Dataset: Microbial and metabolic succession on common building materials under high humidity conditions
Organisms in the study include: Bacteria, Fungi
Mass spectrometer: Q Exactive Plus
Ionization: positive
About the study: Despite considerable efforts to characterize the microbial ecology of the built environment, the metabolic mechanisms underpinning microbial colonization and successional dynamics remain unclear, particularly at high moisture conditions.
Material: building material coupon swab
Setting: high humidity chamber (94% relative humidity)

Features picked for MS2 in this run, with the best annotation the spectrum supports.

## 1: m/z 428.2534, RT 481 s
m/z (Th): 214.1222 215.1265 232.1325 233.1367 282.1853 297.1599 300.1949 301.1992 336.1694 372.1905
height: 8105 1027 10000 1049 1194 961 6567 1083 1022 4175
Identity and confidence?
Likely formula C24H33N3O4 ([M+H]+, ion C24H34N3O4+). Class: Carboxylic acids and derivatives.
Annotated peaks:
  214.1222 C14H16NO+
  232.1325 C14H18NO2+ (loss of C10H16N2O2)
  282.1853 C19H24NO+ (loss of C5H10N2O3)
  297.1599 C18H21N2O2+ (loss of C6H13NO2)
  300.1949 C19H26NO2+ (loss of C5H8N2O2)
  372.1905 C20H26N3O4+ (loss of C4H8)
Possible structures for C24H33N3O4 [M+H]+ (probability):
  C=CC(C)(C)c1[nH]c2c(CC(O)C(C)(C)O)cccc2c1CC1NC(=O)C(C)NC1=O 0.08
  Rubrumazine C, C=CC(C)(C)c1[nH]c2ccc(CC(O)C(C)(C)O)cc2c1CC1NC(=O)C(C)NC1=O 0.05
  not listed 0.87

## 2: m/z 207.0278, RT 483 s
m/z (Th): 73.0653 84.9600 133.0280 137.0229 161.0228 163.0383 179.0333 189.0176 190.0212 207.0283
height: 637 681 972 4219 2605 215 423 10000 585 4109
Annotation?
The ion is C10H7O5+.
Annotated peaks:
  133.0280 C8H5O2+ (loss of C2H2O3)
  137.0229 C7H5O3+ (loss of C3H2O2)
  161.0228 C9H5O3+ (loss of CH2O2)
  179.0333 C9H7O4+ (loss of CO)
  207.0283 precursor

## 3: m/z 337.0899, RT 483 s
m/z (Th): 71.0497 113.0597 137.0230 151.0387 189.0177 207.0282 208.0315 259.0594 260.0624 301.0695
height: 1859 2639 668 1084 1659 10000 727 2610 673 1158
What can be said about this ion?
Likely formula C16H16O8 ([M+H]+, ion C16H17O8+).
Annotated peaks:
  71.0497 C4H7O+
  113.0597 C6H9O2+
  137.0230 C7H5O3+
  151.0387 C8H7O3+ (loss of C8H10O5)
  207.0282 C10H7O5+ (loss of C6H10O3)
  259.0594 C14H11O5+ (loss of C2H6O3)
  301.0695 C16H13O6+ (loss of 2 H2O)

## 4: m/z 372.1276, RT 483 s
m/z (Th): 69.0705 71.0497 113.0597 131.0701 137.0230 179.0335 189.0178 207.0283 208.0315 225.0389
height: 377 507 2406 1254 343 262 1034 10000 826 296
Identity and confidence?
The ion is C16H22NO9+.
Annotated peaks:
  71.0497 C4H7O+
  113.0597 C6H9O2+
  131.0701 C6H11O3+
  207.0283 C10H7O5+ (loss of C6H15NO4)

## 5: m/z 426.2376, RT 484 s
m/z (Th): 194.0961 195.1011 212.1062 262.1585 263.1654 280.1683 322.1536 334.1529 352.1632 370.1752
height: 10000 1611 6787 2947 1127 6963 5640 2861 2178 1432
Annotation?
Likely formula C24H31N3O4 ([M+H]+, ion C24H32N3O4+). Class: Carboxylic acids and derivatives.
Annotated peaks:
  194.0961 C14H12N+
  212.1062 C14H14NO+
  262.1585 C19H20N+ (loss of C5H12N2O4)
  280.1683 C19H22NO+ (loss of C5H10N2O3)
  322.1536 C19H20N3O2+ (loss of C5H12O2)
  370.1752 C20H24N3O4+ (loss of C4H8)

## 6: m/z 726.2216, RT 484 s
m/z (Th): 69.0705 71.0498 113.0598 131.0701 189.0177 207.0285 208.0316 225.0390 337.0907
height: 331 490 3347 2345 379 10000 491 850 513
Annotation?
Best ion formula, uncertain: C32H40NO18+.
Annotated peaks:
  71.0498 C4H7O+
  113.0598 C6H9O2+
  131.0701 C6H11O3+
  207.0285 C10H7O5+
  225.0390 C10H9O6+
  337.0907 C16H17O8+

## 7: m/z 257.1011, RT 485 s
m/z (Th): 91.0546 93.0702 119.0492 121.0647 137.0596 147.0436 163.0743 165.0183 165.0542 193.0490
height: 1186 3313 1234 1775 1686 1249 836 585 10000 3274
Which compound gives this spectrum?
Likely formula C12H16O6 ([M+H]+, ion C12H17O6+).
Annotated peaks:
  91.0546 C7H7+ (loss of C5H10O6)
  93.0702 C7H9+ (loss of C5H8O6)
  119.0492 C8H7O+ (loss of C4H10O5)
  121.0647 C8H9O+ (loss of C4H8O5)
  137.0596 C8H9O2+ (loss of C4H8O4)
  147.0436 C9H7O2+ (loss of C3H10O4)
  163.0743 C10H11O2+ (loss of C2H6O4)
  165.0542 C9H9O3+ (loss of C3H8O3)
  193.0490 C10H9O4+ (loss of C2H8O2)

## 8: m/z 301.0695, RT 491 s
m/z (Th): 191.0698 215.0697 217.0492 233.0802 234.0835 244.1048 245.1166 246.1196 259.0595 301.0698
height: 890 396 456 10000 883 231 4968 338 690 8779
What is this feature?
The ion is C16H13O6+.
Annotated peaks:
  217.0492 C12H9O4+ (loss of C4H4O2)
  259.0595 C14H11O5+ (loss of C2H2O)
  301.0698 precursor

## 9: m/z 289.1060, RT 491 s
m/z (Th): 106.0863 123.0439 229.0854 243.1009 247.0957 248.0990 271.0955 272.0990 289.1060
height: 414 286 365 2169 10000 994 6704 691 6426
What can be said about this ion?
Likely formula C16H16O5 ([M+H]+, ion C16H17O5+).
Annotated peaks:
  243.1009 C15H15O3+ (loss of CH2O2)
  247.0957 C14H15O4+ (loss of C2H2O)
  271.0955 C16H15O4+ (loss of H2O)
  289.1060 precursor
Possible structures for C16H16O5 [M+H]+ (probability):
  COc1cc(O)cc2cc3c(c(O)c12)C(=O)CC(C)(O)C3 0.07
  Torosachrysone, COc1cc(O)c2c(O)c3c(cc2c1)CC(C)(O)CC3=O 0.04
  not listed 0.89

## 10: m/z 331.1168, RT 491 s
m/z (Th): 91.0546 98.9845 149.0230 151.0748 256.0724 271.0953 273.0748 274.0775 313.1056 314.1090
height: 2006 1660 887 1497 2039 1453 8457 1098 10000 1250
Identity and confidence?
Likely formula C18H18O6 ([M+H]+, ion C18H19O6+).
Annotated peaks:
  91.0546 C7H7+
  149.0230 C8H5O3+ (loss of C10H14O3)
  151.0748 C9H11O2+ (loss of C9H8O4)
  256.0724 C15H12O4+•
  271.0953 C16H15O4+ (loss of C2H4O2)
  273.0748 C15H13O5+ (loss of C3H6O)
  313.1056 C18H17O5+ (loss of H2O)

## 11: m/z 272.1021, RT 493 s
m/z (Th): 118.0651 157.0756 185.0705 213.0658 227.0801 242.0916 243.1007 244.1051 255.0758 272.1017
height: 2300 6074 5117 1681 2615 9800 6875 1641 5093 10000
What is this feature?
The ion is C14H14N3O3+.
Annotated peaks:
  118.0651 C8H8N+ (loss of C6H6N2O3)
  157.0756 C10H9N2+ (loss of C4H5NO3)
  185.0705 C11H9N2O+ (loss of C3H5NO2)
  213.0658 C12H9N2O2+ (loss of C2H5NO)
  242.0916 C13H12N3O2+ (loss of CH2O)
  243.1007 C13H13N3O2+•
  255.0758 C14H11N2O3+ (loss of NH3)
  272.1017 precursor

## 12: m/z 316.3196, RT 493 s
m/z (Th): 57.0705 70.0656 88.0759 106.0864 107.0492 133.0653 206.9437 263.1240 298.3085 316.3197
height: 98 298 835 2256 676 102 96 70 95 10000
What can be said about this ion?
The ion is C19H42NO2+.
Annotated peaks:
  57.0705 C4H9+
  316.3197 precursor

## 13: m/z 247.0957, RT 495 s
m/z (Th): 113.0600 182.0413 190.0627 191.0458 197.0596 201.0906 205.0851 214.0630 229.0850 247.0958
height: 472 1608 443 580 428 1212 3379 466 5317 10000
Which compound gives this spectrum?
Likely formula C14H14O4 ([M+H]+, ion C14H15O4+).
Annotated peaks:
  113.0600 C6H9O2+ (loss of C8H6O2)
  197.0596 C13H9O2+ (loss of CH6O2)
  201.0906 C13H13O2+ (loss of CH2O2)
  205.0851 C12H13O3+ (loss of C2H2O)
  229.0850 C14H13O3+ (loss of H2O)
  247.0958 precursor
Possible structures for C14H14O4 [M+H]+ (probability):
  Torachrysone, COc1cc(O)c2c(O)c(C(C)=O)c(C)cc2c1 0.11
  COc1cc(OC)c2c(O)c(C(C)=O)ccc2c1 (in silico) 0.09
  1-(1-hydroxy-3,8-dimethoxynaphthalen-2-yl)ethanone, COc1cc2cccc(OC)c2c(O)c1C(C)=O 0.05
  not listed 0.75

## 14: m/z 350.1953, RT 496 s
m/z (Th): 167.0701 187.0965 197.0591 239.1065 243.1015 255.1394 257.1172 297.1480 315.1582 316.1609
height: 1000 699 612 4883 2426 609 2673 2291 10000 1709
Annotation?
Likely formula C19H24O5 ([M+NH4]+, ion C19H28NO5+).
Annotated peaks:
  167.0701 C9H11O3+ (loss of C10H17NO2)
  187.0965 C9H15O4+ (loss of C10H13NO)
  239.1065 C16H15O2+ (loss of C3H13NO3)
  257.1172 C16H17O3+ (loss of C3H11NO2)
  297.1480 C19H21O3+ (loss of 2 H2O + NH3)
  315.1582 C19H23O4+ (loss of H2O + NH3)

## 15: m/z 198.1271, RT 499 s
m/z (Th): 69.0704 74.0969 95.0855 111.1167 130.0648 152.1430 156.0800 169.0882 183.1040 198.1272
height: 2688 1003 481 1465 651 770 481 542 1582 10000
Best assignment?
The ion is C14H16N+.
Annotated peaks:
  69.0704 C5H9+ (loss of C9H7N)
  95.0855 C7H11+ (loss of C7H5N)
  130.0648 C9H8N+ (loss of C5H8)
  156.0800 C11H10N+ (loss of C3H6)
  169.0882 C12H11N+•
  183.1040 C13H13N+•
  198.1272 precursor

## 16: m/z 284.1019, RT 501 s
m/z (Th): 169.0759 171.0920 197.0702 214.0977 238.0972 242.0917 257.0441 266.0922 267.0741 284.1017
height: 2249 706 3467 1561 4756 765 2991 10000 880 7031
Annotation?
The ion is C15H14N3O3+.
Annotated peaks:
  169.0759 C11H9N2+ (loss of C4H5NO3)
  171.0920 C11H11N2+ (loss of C4H3NO3)
  197.0702 C12H9N2O+ (loss of C3H5NO2)
  214.0977 C12H12N3O+ (loss of C3H2O2)
  238.0972 C14H12N3O+ (loss of CH2O2)
  242.0917 C13H12N3O2+ (loss of C2H2O)
  266.0922 C15H12N3O2+ (loss of H2O)
  284.1017 precursor

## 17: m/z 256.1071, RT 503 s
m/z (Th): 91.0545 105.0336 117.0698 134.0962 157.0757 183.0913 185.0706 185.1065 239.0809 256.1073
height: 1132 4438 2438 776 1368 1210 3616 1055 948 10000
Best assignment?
The ion is C14H14N3O2+.
Annotated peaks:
  91.0545 C7H7+ (loss of C7H7N3O2)
  105.0336 C7H5O+ (loss of C7H9N3O)
  117.0698 C9H9+ (loss of C5H5N3O2)
  157.0757 C10H9N2+ (loss of C4H5NO2)
  183.0913 C12H11N2+ (loss of C2H3NO2)
  185.0706 C11H9N2O+ (loss of C3H5NO)
  185.1065 C12H13N2+ (loss of C2HNO2)
  239.0809 C14H11N2O2+ (loss of NH3)
  256.1073 precursor

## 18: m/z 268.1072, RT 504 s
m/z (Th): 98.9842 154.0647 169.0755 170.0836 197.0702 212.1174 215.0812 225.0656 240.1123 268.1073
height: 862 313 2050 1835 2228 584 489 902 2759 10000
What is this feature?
The ion is C15H14N3O2+.
Annotated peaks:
  154.0647 C11H8N+ (loss of C4H6N2O2)
  169.0755 C11H9N2+ (loss of C4H5NO2)
  170.0836 C11H10N2+•
  197.0702 C12H9N2O+ (loss of C3H5NO)
  212.1174 C13H14N3+ (loss of C2O2)
  215.0812 C12H11N2O2+ (loss of C3H3N)
  225.0656 C13H9N2O2+ (loss of C2H5N)
  240.1123 C14H14N3O+ (loss of CO)
  268.1073 precursor

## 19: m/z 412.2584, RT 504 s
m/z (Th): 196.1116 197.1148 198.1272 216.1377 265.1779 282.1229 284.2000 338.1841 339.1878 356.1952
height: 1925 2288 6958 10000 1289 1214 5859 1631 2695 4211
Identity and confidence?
Likely formula C24H33N3O3 ([M+H]+, ion C24H34N3O3+). Class: Carboxylic acids and derivatives.
Annotated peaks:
  196.1116 C14H14N+
  198.1272 C14H16N+
  216.1377 C14H18NO+ (loss of C10H16N2O2)
  265.1779 C14H23N3O2+•
  282.1229 C16H16N3O2+ (loss of C8H18O)
  284.2000 C19H26NO+ (loss of C5H8N2O2)
  356.1952 C20H26N3O3+ (loss of C4H8)

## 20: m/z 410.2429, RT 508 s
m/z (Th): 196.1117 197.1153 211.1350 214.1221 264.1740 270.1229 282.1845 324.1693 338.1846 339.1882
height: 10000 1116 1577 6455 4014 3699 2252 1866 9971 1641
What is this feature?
Likely formula C24H31N3O3 ([M+H]+, ion C24H32N3O3+).
Annotated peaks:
  196.1117 C14H14N+
  211.1350 C15H17N+•
  214.1221 C14H16NO+ (loss of C10H16N2O2)
  264.1740 C19H22N+ (loss of C5H10N2O3)
  270.1229 C15H16N3O2+ (loss of C9H16O)
  282.1845 C19H24NO+ (loss of C5H8N2O2)
  324.1693 C19H22N3O2+ (loss of C5H10O)

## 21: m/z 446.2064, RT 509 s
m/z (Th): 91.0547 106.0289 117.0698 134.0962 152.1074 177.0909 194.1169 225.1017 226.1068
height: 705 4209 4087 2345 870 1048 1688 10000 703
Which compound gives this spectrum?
Likely formula C26H27N3O4 ([M+H]+, ion C26H28N3O4+). Class: Carboxylic acids and derivatives.
Annotated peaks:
  91.0547 C7H7+
  106.0289 C6H4NO+
  117.0698 C9H9+
  134.0962 C9H12N+
  152.1074 C9H14NO+
  177.0909 C11H13O2+
  194.1169 C11H16NO2+
  225.1017 C14H13N2O+
Possible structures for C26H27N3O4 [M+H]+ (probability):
  CC(=O)OCC(Cc1ccccc1)NC(=O)C(Cc1ccccc1)NC(=O)c1cccnc1 (in silico) 0.19
  not listed 0.81

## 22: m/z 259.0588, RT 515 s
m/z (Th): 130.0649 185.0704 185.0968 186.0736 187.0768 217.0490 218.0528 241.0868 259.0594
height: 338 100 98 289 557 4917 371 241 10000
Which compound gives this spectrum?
Likely formula C14H10O5 ([M+H]+, ion C14H11O5+).
Annotated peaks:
  217.0490 C12H9O4+ (loss of C2H2O)
  259.0594 precursor
Possible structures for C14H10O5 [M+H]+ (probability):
  Cc1cc2cc(O)cc(O)c2c2oc(O)cc(=O)c12 0.18
  Alternariol, Cc1cc(O)cc2oc(=O)c3c(O)cc(O)cc3c12 0.03
  not listed 0.79

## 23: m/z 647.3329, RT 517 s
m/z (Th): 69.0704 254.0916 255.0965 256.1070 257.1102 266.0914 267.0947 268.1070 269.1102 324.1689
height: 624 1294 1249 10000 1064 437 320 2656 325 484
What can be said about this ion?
The ion is C38H43N6O4+.
Annotated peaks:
  69.0704 C5H9+
  254.0916 C14H12N3O2+
  255.0965 C9H13N5O4+•
  266.0914 C15H12N3O2+
Possible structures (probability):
  neoechinulin A, C=CC(C)(C)c1[nH]c2ccccc2c1C=C1NC(=O)C(C)NC1=O as [2M+H]+ 0.30
  C=CC(C)(C)c1[nH]c2ccccc2c1C1C(c2c(C(C)(C)C=C)[nH]c3ccccc23)C2(N=C(O)C(C)N=C2O)C12N=C(O)C(C)N=C2O as [M+H]+ 0.05
  not listed 0.65

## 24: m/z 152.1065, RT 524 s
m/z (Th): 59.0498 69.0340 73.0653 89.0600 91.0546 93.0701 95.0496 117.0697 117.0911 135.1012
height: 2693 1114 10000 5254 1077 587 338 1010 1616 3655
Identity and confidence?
The ion is C9H14NO+.
Annotated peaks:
  59.0498 C3H7O+ (loss of C6H7N)
  69.0340 C4H5O+ (loss of C5H9N)
  73.0653 C4H9O+ (loss of C5H5N)
  91.0546 C7H7+ (loss of C2H7NO)
  93.0701 C7H9+ (loss of C2H5NO)
  117.0697 C9H9+ (loss of H2O + NH3)

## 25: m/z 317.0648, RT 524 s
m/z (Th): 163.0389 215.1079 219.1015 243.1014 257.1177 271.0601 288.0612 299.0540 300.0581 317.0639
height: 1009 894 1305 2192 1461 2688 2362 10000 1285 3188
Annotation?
The ion is C16H13O7+.
Annotated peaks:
  163.0389 C9H7O3+ (loss of C7H6O4)
  271.0601 C15H11O5+ (loss of CH2O2)
  299.0540 C16H11O6+ (loss of H2O)
  317.0639 precursor

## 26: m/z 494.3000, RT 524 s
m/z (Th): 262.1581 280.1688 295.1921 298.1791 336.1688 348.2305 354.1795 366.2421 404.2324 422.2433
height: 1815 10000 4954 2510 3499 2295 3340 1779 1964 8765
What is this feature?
Likely formula C29H39N3O4 ([M+H]+, ion C29H40N3O4+).
Annotated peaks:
  262.1581 C19H20N+
  280.1688 C19H22NO+
  295.1921 C20H25NO+•
  298.1791 C19H24NO2+ (loss of C10H16N2O2)
  348.2305 C24H30NO+ (loss of C5H10N2O3)
  354.1795 C20H24N3O3+ (loss of C9H16O)
  366.2421 C24H32NO2+ (loss of C5H8N2O2)
  404.2324 C25H30N3O2+ (loss of C4H10O2)
  422.2433 C25H32N3O3+ (loss of C4H8O)

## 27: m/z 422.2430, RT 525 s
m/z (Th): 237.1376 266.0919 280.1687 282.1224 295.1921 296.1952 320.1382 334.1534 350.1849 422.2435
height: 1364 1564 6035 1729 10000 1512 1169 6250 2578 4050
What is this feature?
Likely formula C25H31N3O3 ([M+H]+, ion C25H32N3O3+).
Annotated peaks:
  237.1376 C16H17N2+ (loss of C9H15NO3)
  266.0919 C15H12N3O2+ (loss of C10H20O)
  280.1687 C19H22NO+ (loss of C6H10N2O2)
  282.1224 C16H16N3O2+ (loss of C9H16O)
  295.1921 C20H25NO+•
  320.1382 C19H18N3O2+ (loss of C6H14O)
  334.1534 C20H20N3O2+ (loss of C5H12O)
  350.1849 C21H24N3O2+ (loss of C4H8O)
  422.2435 precursor

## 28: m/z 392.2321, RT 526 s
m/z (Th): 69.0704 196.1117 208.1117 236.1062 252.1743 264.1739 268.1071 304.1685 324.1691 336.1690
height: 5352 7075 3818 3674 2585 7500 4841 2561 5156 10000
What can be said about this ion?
Likely formula C24H29N3O2 ([M+H]+, ion C24H30N3O2+). Class: Carboxylic acids and derivatives.
Annotated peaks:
  69.0704 C5H9+
  196.1117 C14H14N+ (loss of C10H16N2O2)
  208.1117 C15H14N+ (loss of C9H16N2O2)
  236.1062 C16H14NO+ (loss of C8H16N2O)
  252.1743 C18H22N+ (loss of C6H8N2O2)
  264.1739 C19H22N+ (loss of C5H8N2O2)
  268.1071 C15H14N3O2+ (loss of C9H16)
  304.1685 C21H22NO+ (loss of C3H8N2O)
  324.1691 C19H22N3O2+ (loss of C5H8)
  336.1690 C20H22N3O2+ (loss of C4H8)
Possible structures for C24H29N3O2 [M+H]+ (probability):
  Neoechinulin D, C=CC(C)(C)c1[nH]c2cc(CC=C(C)C)ccc2c1C=C1N=C(O)C(C)N=C1O 0.07
  isoechinulin A, C=CC(C)(C)c1[nH]c2ccc(CC=C(C)C)cc2c1C=C1NC(=O)C(C)NC1=O 0.06
  variecolorin G, C=CC(C)(C)c1[nH]c2c(CC=C(C)C)cccc2c1C=C1N=C(O)C(C)N=C1O 0.03
  not listed 0.84

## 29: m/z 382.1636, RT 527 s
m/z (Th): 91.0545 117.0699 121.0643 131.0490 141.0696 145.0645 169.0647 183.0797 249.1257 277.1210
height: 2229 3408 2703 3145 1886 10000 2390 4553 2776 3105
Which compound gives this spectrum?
Best ion formula, uncertain: C22H24NO5+.
Annotated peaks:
  91.0545 C7H7+
  117.0699 C9H9+
  121.0643 C8H9O+
  131.0490 C9H7O+
  141.0696 C11H9+
  145.0645 C10H9O+
  169.0647 C12H9O+
  183.0797 C13H11O+ (loss of C9H13NO4)
  277.1210 C19H17O2+ (loss of C3H7NO3)

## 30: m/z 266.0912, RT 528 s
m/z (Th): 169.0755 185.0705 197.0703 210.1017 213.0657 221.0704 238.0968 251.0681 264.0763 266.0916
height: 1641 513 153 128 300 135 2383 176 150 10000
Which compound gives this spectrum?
The ion is C15H12N3O2+. Possibly formed in the source. May be an in-source fragment of 27.
Annotated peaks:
  169.0755 C11H9N2+ (loss of C4H3NO2)
  185.0705 C11H9N2O+ (loss of C4H3NO)
  197.0703 C12H9N2O+ (loss of C3H3NO)
  210.1017 C13H12N3+ (loss of C2O2)
  213.0657 C12H9N2O2+ (loss of C3H3N)
  221.0704 C14H9N2O+ (loss of CH3NO)
  238.0968 C14H12N3O+ (loss of CO)
  266.0916 precursor

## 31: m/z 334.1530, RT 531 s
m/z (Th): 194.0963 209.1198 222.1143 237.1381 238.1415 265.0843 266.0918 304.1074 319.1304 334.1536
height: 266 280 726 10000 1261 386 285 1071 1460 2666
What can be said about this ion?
The ion is C20H20N3O2+. Possibly formed in the source.
Annotated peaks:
  237.1381 C16H17N2+ (loss of C4H3NO2)
  304.1074 C18H14N3O2+ (loss of C2H6)
  319.1304 C19H17N3O2+•
  334.1536 precursor

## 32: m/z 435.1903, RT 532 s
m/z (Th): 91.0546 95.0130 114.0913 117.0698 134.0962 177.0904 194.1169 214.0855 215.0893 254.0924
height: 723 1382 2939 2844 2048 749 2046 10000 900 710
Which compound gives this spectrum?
The ion is C25H27N2O5+. Class: Carboxylic acids and derivatives.
Annotated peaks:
  91.0546 C7H7+
  95.0130 C5H3O2+
  114.0913 C6H12NO+
  117.0698 C9H9+
  134.0962 C9H12N+
  177.0904 C11H13O2+
  194.1169 C11H16NO2+
  214.0855 C13H12NO2+

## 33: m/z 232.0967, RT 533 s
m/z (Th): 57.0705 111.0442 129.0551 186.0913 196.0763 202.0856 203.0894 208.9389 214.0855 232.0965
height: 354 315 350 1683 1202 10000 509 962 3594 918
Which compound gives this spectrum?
Likely formula C13H13NO3 ([M+H]+, ion C13H14NO3+).
Annotated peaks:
  186.0913 C12H12NO+ (loss of CH2O2)
  196.0763 C13H10NO+ (loss of 2 H2O)
  202.0856 C12H12NO2+ (loss of CH2O)
  214.0855 C13H12NO2+ (loss of H2O)
  232.0965 precursor

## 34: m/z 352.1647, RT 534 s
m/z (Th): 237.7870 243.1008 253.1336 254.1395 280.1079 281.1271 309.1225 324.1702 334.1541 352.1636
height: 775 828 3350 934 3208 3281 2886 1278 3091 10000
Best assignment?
The ion is C20H22N3O3+.
Annotated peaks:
  243.1008 C15H15O3+ (loss of C5H7N3)
  253.1336 C16H17N2O+ (loss of C4H5NO2)
  280.1079 C16H14N3O2+ (loss of C4H8O)
  281.1271 C17H17N2O2+ (loss of C3H5NO)
  309.1225 C18H17N2O3+ (loss of C2H5N)
  324.1702 C19H22N3O2+ (loss of CO)
  334.1541 C20H20N3O2+ (loss of H2O)
  352.1636 precursor
Possible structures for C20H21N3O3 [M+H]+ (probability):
  Cycloechinulin, COc1ccc2c3c([nH]c2c1)C(C)(C)C=CN1C(=O)C(C)NC(=O)C1=C3 0.24
  not listed 0.76

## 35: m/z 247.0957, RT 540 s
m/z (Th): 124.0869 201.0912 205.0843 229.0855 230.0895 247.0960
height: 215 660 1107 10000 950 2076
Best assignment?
The ion is C14H15O4+. Possibly formed in the source.
Annotated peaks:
  201.0912 C13H13O2+ (loss of CH2O2)
  229.0855 C14H13O3+ (loss of H2O)
  247.0960 precursor

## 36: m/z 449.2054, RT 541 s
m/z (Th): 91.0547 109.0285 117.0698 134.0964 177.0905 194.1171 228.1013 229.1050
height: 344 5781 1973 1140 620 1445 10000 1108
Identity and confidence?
Likely formula C26H28N2O5 ([M+H]+, ion C26H29N2O5+). Class: Carboxylic acids and derivatives.
Annotated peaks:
  109.0285 C6H5O2+
  117.0698 C9H9+
  134.0964 C9H12N+
  177.0905 C11H13O2+
  194.1171 C11H16NO2+
  228.1013 C14H14NO2+
Possible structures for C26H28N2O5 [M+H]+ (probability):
  CC(=O)OCC(Cc1ccccc1)NC(=O)C(Cc1ccccc1)NC(=O)c1ccoc1C (in silico) 0.17
  not listed 0.83

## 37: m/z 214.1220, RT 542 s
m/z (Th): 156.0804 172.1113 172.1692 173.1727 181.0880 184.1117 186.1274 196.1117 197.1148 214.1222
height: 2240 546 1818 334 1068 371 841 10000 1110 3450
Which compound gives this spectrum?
The ion is C14H16NO+.
Annotated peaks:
  156.0804 C11H10N+ (loss of C3H6O)
  172.1113 C12H14N+ (loss of C2H2O)
  181.0880 C13H11N+•
  186.1274 C13H16N+ (loss of CO)
  196.1117 C14H14N+ (loss of H2O)
  214.1222 precursor

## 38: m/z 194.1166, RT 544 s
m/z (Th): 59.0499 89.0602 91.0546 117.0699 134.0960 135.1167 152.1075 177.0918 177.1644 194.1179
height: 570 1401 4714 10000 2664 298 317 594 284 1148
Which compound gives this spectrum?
Likely formula C11H15NO2 ([M+H]+, ion C11H16NO2+).
Annotated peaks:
  59.0499 C3H7O+ (loss of C8H9NO)
  91.0546 C7H7+ (loss of C4H9NO2)
  117.0699 C9H9+ (loss of C2H7NO2)
  134.0960 C9H12N+ (loss of C2H4O2)
  177.0918 C11H13O2+ (loss of NH3)
  194.1179 precursor
Possible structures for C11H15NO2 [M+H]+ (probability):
  (2-amino-3-phenylpropyl) acetate, CC(=O)OCC(N)Cc1ccccc1 (in silico) 0.14
  not listed 0.86
